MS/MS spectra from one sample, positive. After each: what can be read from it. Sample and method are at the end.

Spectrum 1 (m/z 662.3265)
(419.2043, 10) | (391.2093, 14) | (307.1225, 7) | (306.1200, 54) | (250.1018, 5) | (249.0984, 40) | (245.1334, 11) | (244.1294, 100) (C10H18N3O4+) | (227.1030, 7) (C10H15N2O4+) | (223.0825, 5) | (221.1033, 15) | (147.0768, 37) (C5H11N2O3+) | (130.0504, 6) (C5H8NO3+) | (70.0654, 31) (C4H8N+)
What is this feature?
Likely formula C29H43N9O9 ([M+H]+, ion C29H44N9O9+). Class: Polypeptides. Confidence 0.97. tR 3.0 min.
Candidates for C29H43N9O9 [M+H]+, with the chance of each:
- CC(C)CC(NC(=O)CNC(=O)C(Cc1cnc[nH]1)NC(=O)C1CCC(=O)N1)C(=O)N1CCCC1C(=O)NC(CCC(N)=O)C(=O)O (in silico) 0.12
- CCC(C)C(NC(=O)CNC(=O)C(Cc1cnc[nH]1)NC(=O)C1CCC(=O)N1)C(=O)N1CCCC1C(=O)NC(CCC(N)=O)C(=O)O (in silico) 0.09
- not listed 0.79

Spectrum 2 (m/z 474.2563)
(245.0769, 19) (C9H13N2O6+) | (243.1341, 24) (C11H19N2O4+) | (217.0822, 17) (C8H13N2O5+) | (215.1030, 14) (C9H15N2O4+) | (214.1193, 28) (C9H16N3O3+) | (197.1295, 7) (C10H17N2O2+) | (169.0975, 7) (C8H13N2O2+) | (132.1025, 18) (C6H14NO2+) | (129.1028, 8) (C6H13N2O+) | (102.0553, 16) (C4H8NO2+) | (86.0966, 46) (C5H12N+) | (84.0447, 14) (C4H6NO+) | (72.0811, 100) (C4H10N+) | (70.0656, 17) (C4H8N+)
Which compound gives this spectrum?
Likely formula C20H35N5O8 ([M+H]+, ion C20H36N5O8+). Confidence 0.96. tR 2.9 min.

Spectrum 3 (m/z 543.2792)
(374.1752, 9) | (373.1717, 52) (C15H25N4O7+) | (258.1084, 8) (C10H16N3O5+) | (245.1330, 8) | (244.1293, 63) (C10H18N3O4+) | (226.1190, 35) (C10H16N3O3+) | (198.1247, 7) (C9H16N3O2+) | (147.0766, 25) (C5H11N2O3+) | (143.1184, 5) (C7H15N2O+) | (130.0504, 4) (C5H8NO3+) | (115.0869, 19) (C5H11N2O+) | (86.0965, 22) (C5H12N+) | (84.0447, 14) (C4H6NO+) | (70.0655, 100) (C4H8N+)
Best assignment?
Likely formula C23H38N6O9 ([M+H]+, ion C23H39N6O9+). Confidence 0.95. tR 2.9 min.
Candidates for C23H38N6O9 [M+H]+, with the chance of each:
- CCC(C)C(NC(=O)CN)C(=O)N1CCCC1C(=O)NC(CCC(N)=O)C(=O)NC(CCC(=O)O)C(=O)O (in silico) 0.10
- CC(C)CC(NC(=O)CN)C(=O)N1CCCC1C(=O)NC(CCC(N)=O)C(=O)NC(CCC(=O)O)C(=O)O (in silico) 0.07
- not listed 0.83

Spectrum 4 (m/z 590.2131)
(373.1258, 9) | (372.1227, 43) (C15H22N3O6S+) | (314.1716, 9) (C14H24N3O5+) | (243.0800, 36) | (219.0978, 57) (C8H15N2O5+) | (215.0851, 36) | (201.0878, 40) (C8H13N2O4+) | (167.0817, 99) (C8H11N2O2+) | (155.0817, 17) (C7H11N2O2+) | (148.0608, 69) (C5H10NO4+) | (130.0502, 22) (C5H8NO3+) | (102.0551, 100) (C4H8NO2+) | (84.0446, 30) (C4H6NO+) | (70.0655, 20) (C4H8N+)
Which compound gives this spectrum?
Likely formula C23H35N5O11S ([M+H]+, ion C23H36N5O11S+). Class: Polypeptides. Confidence 0.98. tR 3.0 min.
Candidates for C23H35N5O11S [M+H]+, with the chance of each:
- CSCCC(NC(=O)C1CCC(=O)N1)C(=O)NC(CCC(=O)O)C(=O)NC(C)C(=O)NC(CCC(=O)O)C(=O)O (in silico) 0.23
- not listed 0.77

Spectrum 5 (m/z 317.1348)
(299.2596, 4) | (151.1245, 4) | (149.0645, 4) | (148.0609, 100) (C5H10NO4+) | (143.0901, 4) | (142.0867, 62) (C7H12NO2+) | (130.0503, 48) (C5H8NO3+) | (102.0552, 48) (C4H8NO2+) | (86.0966, 17) (C5H12N+) | (84.0810, 4) | (84.0446, 35) (C4H6NO+) | (72.0812, 35) (C4H10N+) | (70.0655, 18) (C4H8N+) | (56.0500, 4)
What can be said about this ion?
Likely formula C13H20N2O7 ([M+H]+, ion C13H21N2O7+). Confidence 0.97. tR 2.9 min.
Candidates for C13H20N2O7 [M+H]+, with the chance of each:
- CC(=O)C(=O)NC(C(=O)NC(CCC(=O)O)C(=O)O)C(C)C (in silico) 0.12
- not listed 0.88

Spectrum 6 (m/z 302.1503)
(262.1273, 16) | (261.1236, 100) (C14H17N2O3+) | (233.1287, 5) (C13H17N2O2+) | (185.1290, 2) | (157.1337, 7) | (155.0818, 7) (C7H11N2O2+) | (147.0446, 3) | (137.0795, 5) | (136.0763, 61) (C8H10NO+) | (107.0494, 8) (C7H7O+) | (98.0602, 14) (C5H8NO+) | (86.0965, 5) (C5H12N+) | (71.0688, 2) | (70.0655, 41) (C4H8N+)
Which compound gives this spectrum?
Best ion formula, uncertain: C16H20N3O3+. Confidence 0.51. tR 2.9 min.

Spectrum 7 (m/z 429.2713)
(429.2705, 18) (C20H37N4O6+ (precursor)) | (330.2030, 7) (C15H28N3O5+) | (245.1332, 5) | (244.1286, 8) | (211.1447, 23) (C11H19N2O2+) | (197.1293, 26) (C10H17N2O2+) | (183.1498, 45) (C10H19N2O+) | (169.1337, 35) (C9H17N2O+) | (86.0966, 62) (C5H12N+) | (84.0811, 6) (C5H10N+) | (84.0446, 12) (C4H6NO+) | (72.0812, 14) (C4H10N+) | (71.0689, 5) | (70.0655, 100) (C4H8N+)
What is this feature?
Likely formula C20H36N4O6 ([M+H]+, ion C20H37N4O6+). Confidence 0.96. tR 2.9 min.
Candidates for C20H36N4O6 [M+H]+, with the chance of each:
- CCC(C)C(NC(=O)C1CCCN1C(=O)C(N)C(C)C)C(=O)NC(C(=O)O)C(C)O (in silico) 0.08
- CC(C)CC(NC(=O)C1CCCN1C(=O)C(N)C(C)C)C(=O)NC(C(=O)O)C(C)O (in silico) 0.04
- not listed 0.88

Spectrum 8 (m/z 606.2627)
(346.1248, 36) (C13H20N3O8+) | (245.0770, 98) (C9H13N2O6+) | (243.1342, 34) (C11H19N2O4+) | (231.0977, 66) (C9H15N2O5+) | (217.0821, 63) (C8H13N2O5+) | (203.1034, 100) (C8H15N2O4+) | (185.0927, 21) (C8H13N2O3+) | (181.0612, 27) (C8H9N2O3+) | (168.0658, 29) (C8H10NO3+) | (140.0711, 48) (C7H10NO2+) | (102.0551, 32) (C4H8NO2+) | (86.0966, 22) (C5H12N+) | (84.0445, 31) (C4H6NO+) | (74.0603, 71) (C3H8NO+)
Identity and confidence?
Likely formula C24H39N5O13 ([M+H]+, ion C24H40N5O13+). Confidence 0.97. tR 2.9 min.

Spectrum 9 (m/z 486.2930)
(486.2924, 24) (C22H40N5O7+ (precursor)) | (387.2243, 13) (C17H31N4O6+) | (310.2126, 6) (C16H28N3O3+) | (272.1615, 5) (C12H22N3O4+) | (268.1671, 5) (C13H22N3O3+) | (211.1444, 17) (C11H19N2O2+) | (197.1291, 29) (C10H17N2O2+) | (183.1497, 38) (C10H19N2O+) | (169.1339, 29) (C9H17N2O+) | (159.0767, 6) (C6H11N2O3+) | (129.1026, 10) (C6H13N2O+) | (86.0966, 29) (C5H12N+) | (72.0811, 27) (C4H10N+) | (70.0655, 100) (C4H8N+)
Identity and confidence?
Likely formula C22H39N5O7 ([M+H]+, ion C22H40N5O7+). Confidence 0.99. tR 3.0 min.
Candidates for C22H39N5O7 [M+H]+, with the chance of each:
- CC(C)CC(NC(=O)C1CCCN1C(=O)C(N)C(C)C)C(=O)NCC(=O)NC(C(=O)O)C(C)O (in silico) 0.12
- not listed 0.88

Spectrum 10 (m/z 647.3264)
(567.9045, 6) | (459.2458, 31) | (396.9203, 6) | (294.1821, 7) (C15H24N3O3+) | (283.2992, 6) (C19H39O+) | (261.1444, 9) (C11H21N2O5+) | (199.1084, 33) (C9H15N2O3+) | (197.1290, 9) (C10H17N2O2+) | (187.1448, 25) (C9H19N2O2+) | (181.0975, 48) (C9H13N2O2+) | (171.1131, 27) (C8H15N2O2+) | (148.0609, 12) (C5H10NO4+) | (86.0965, 54) (C5H12N+) | (70.0655, 100) (C4H8N+)
Annotation?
Likely formula C27H46N6O12 ([M+H]+, ion C27H47N6O12+). Confidence 0.98. tR 3.0 min.

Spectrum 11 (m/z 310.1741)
(310.1740, 100) (C13H25N3NaO4+ (precursor)) | (212.1093, 2) | (211.1059, 70) (C8H16N2NaO3+) | (208.0769, 2) | (185.9200, 2) | (175.0873, 2) | (159.1100, 2) | (140.0688, 2) | (129.1025, 3) (C6H13N2O+) | (102.8545, 2) | (91.9109, 2) | (86.0966, 3) (C5H12N+) | (70.0655, 7) (C4H8N+) | (56.0500, 3)
Annotation?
Likely formula C13H25N3O4 ([M+Na]+, ion C13H25N3NaO4+). Confidence 0.96. tR 3.0 min.

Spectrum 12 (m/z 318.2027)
(201.1242, 28) (C9H17N2O3+) | (174.1324, 6) | (173.1289, 100) (C8H17N2O2+) | (87.0554, 8) (C3H7N2O+) | (86.0966, 35) (C5H12N+) | (84.0810, 4) (C5H10N+) | (72.0811, 10) (C4H10N+) | (70.0655, 6) (C4H8N+) | (60.0449, 6) (C2H6NO+)
What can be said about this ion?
Likely formula C14H27N3O5 ([M+H]+, ion C14H28N3O5+). Confidence 1.00. tR 3.1 min.
Candidates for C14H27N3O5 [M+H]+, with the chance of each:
- Ser-Ile-Val, CCC(C)C(NC(=O)C(N)CO)C(=O)NC(C(=O)O)C(C)C 0.35
- Ser-Leu-Val, CC(C)CC(NC(=O)C(N)CO)C(=O)NC(C(=O)O)C(C)C 0.11
- not listed 0.54

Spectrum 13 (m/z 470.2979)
(470.2978, 21) (C22H40N5O6+ (precursor)) | (357.2135, 13) (C16H29N4O5+) | (324.2287, 4) (C17H30N3O3+) | (260.1609, 10) (C11H22N3O4+) | (215.1393, 73) (C10H19N2O3+) | (211.1447, 29) (C11H19N2O2+) | (184.1533, 4) | (183.1498, 44) (C10H19N2O+) | (169.1339, 13) (C9H17N2O+) | (147.0769, 35) (C5H11N2O3+) | (130.0504, 10) (C5H8NO3+) | (86.0966, 33) (C5H12N+) | (84.0446, 5) (C4H6NO+) | (70.0655, 100) (C4H8N+)
Which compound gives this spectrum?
Likely formula C22H39N5O6 ([M+H]+, ion C22H40N5O6+). Class: Polypeptides. Confidence 0.96. tR 3.1 min.

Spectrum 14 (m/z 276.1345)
(263.9758, 4) | (260.1113, 10) | (259.1080, 66) (C14H15N2O3+) | (231.1133, 67) (C13H15N2O2+) | (186.0918, 5) (C12H12NO+) | (164.8172, 4) | (131.9257, 4) | (121.0847, 5) | (120.0811, 100) (C8H10N+) | (88.9541, 4) | (86.0966, 22) (C5H12N+) | (84.0446, 20) (C4H6NO+) | (70.0654, 7) (C4H8N+)
What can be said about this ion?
Composition C14H18N3O3+; not identified further. Confidence 1.00. tR 2.9 min.
Candidates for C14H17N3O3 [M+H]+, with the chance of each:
- Cyclo(S-Phe-S-Gln), NC(=O)CCC1NC(=O)C(Cc2ccccc2)NC1=O 0.30
- not listed 0.70

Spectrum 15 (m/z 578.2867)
(376.1905, 8) (C16H30N3O5S+) | (350.1385, 5) (C13H24N3O6S+) | (332.1277, 3) | (312.1920, 3) | (268.1293, 3) | (230.1589, 2) | (229.1549, 25) (C11H21N2O3+) | (203.1033, 3) | (185.0926, 5) (C8H13N2O3+) | (120.0481, 14) (C4H10NOS+) | (74.0603, 5) (C3H8NO+) | (70.0655, 23) (C4H8N+) | (57.0534, 2) | (56.0500, 100) (C3H6N+)
Identity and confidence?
Likely formula C24H43N5O9S ([M+H]+, ion C24H44N5O9S+). Confidence 0.99. tR 2.9 min.
Candidates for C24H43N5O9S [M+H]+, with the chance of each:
- CC(C)CC(NC(=O)C1CCCN1C(=O)C(CCS(C)=O)NC(=O)C(NC(=O)C(N)C(C)O)C(C)O)C(=O)O (in silico) 0.10
- CCC(C)C(NC(=O)C1CCCN1C(=O)C(CCS(C)=O)NC(=O)C(NC(=O)C(N)C(C)O)C(C)O)C(=O)O (in silico) 0.03
- not listed 0.87

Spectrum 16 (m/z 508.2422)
(508.2422, 16) (C23H34N5O8+ (precursor)) | (256.1306, 15) (C11H18N3O4+) | (253.1190, 6) (C12H17N2O4+) | (238.1181, 7) | (235.1077, 21) (C12H15N2O3+) | (207.1135, 19) (C11H15N2O2+) | (169.0974, 27) (C8H13N2O2+) | (141.1028, 53) (C7H13N2O+) | (129.1026, 6) (C6H13N2O+) | (120.0812, 26) (C8H10N+) | (110.0715, 9) (C5H8N3+) | (86.0966, 18) (C5H12N+) | (84.0810, 6) (C5H10N+) | (70.0655, 100) (C4H8N+)
Identity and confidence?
Likely formula C23H33N5O8 ([M+H]+, ion C23H34N5O8+). Class: Polypeptides. Confidence 0.94. tR 3.0 min.
Candidates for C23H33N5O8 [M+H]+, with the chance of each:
- CC(N)C(=O)N1CCCC1C(=O)NC(CO)C(=O)NC(Cc1ccccc1)C(=O)NC(CO)C(=O)O (in silico) 0.20
- not listed 0.80

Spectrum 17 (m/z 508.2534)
(508.2534, 15) (C22H34N7O7+ (precursor)) | (419.2040, 5) (C19H27N6O5+) | (391.2091, 6) (C18H27N6O4+) | (227.1140, 18) | (209.1038, 7) (C9H13N4O2+) | (181.1087, 2) | (156.0769, 3) | (138.0667, 2) | (111.0748, 5) | (110.0715, 100) (C5H8N3+) | (86.0966, 20) (C5H12N+)
What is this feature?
Likely formula C22H33N7O7 ([M+H]+, ion C22H34N7O7+). Confidence 0.96. tR 2.9 min.
Candidates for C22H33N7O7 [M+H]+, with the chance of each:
- CCC(C)C(NC(=O)CNC(=O)C1CCC(=O)N1)C(=O)NC(Cc1cnc[nH]1)C(=O)NC(C)C(=O)O (in silico) 0.21
- not listed 0.79

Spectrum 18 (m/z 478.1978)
(478.1996, 100) (C18H32N5O8S+ (precursor)) | (379.1303, 27) | (378.1275, 12) | (243.0803, 27) | (238.1250, 39) (C11H18N4S+•) | (237.1213, 33) | (235.0686, 9) (C6H11N4O6+) | (201.0879, 61) (C8H13N2O4+) | (167.0819, 66) (C8H11N2O2+) | (138.0530, 10) | (102.0552, 47) (C4H8NO2+) | (86.0966, 12) (C5H12N+) | (84.0447, 28) (C4H6NO+) | (70.0655, 50) (C4H8N+)
Best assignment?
Composition C18H32N5O8S+; not identified further. Possibly formed in the source. Confidence 0.95. tR 3.0 min.

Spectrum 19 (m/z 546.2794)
(399.2240, 7) | (300.1553, 26) (C13H22N3O5+) | (272.1606, 6) (C12H22N3O4+) | (247.1289, 24) (C10H19N2O5+) | (213.1602, 8) (C11H21N2O2+) | (187.0720, 37) (C7H11N2O4+) | (185.1658, 11) (C10H21N2O+) | (159.0766, 12) (C6H11N2O3+) | (148.0609, 12) (C5H10NO4+) | (141.0664, 6) (C6H9N2O2+) | (87.0999, 5) | (86.0965, 100) (C5H12N+) | (72.0811, 22) (C4H10N+) | (70.0655, 5) (C4H8N+)
Which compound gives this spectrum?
Likely formula C23H39N5O10 ([M+H]+, ion C23H40N5O10+). Confidence 0.98. tR 2.9 min.
Candidates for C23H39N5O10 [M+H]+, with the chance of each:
- CCC(C)C(NC(=O)C(CCC(=O)O)NC(=O)CN)C(=O)NC(C(=O)NC(CCC(=O)O)C(=O)O)C(C)C (in silico) 0.13
- not listed 0.87

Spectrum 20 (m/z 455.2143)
(241.0821, 3) | (216.1429, 11) | (215.1393, 100) (C10H19N2O3+) | (195.0773, 3) | (169.1339, 6) (C9H17N2O+) | (84.0446, 8) (C4H6NO+) | (71.0688, 3) | (70.0655, 70) (C4H8N+)
What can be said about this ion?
Composition C20H31N4O8+; not identified further. Confidence 0.96. tR 3.1 min.

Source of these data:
Organism or sample type: Staphylococcus aureus
MS platform: Q Exactive
Preparation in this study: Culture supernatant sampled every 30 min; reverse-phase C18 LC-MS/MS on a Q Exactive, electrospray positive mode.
This injection: method: C18 reverse phase, positive ESI, Q Exactive; medium: cation-adjusted Mueller-Hinton broth; material: culture supernatant; time: 150 min; strain: USA300
Project: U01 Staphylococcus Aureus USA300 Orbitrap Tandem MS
Keywords: RPMI, CA-MHB, Exometabolomics
MassIVE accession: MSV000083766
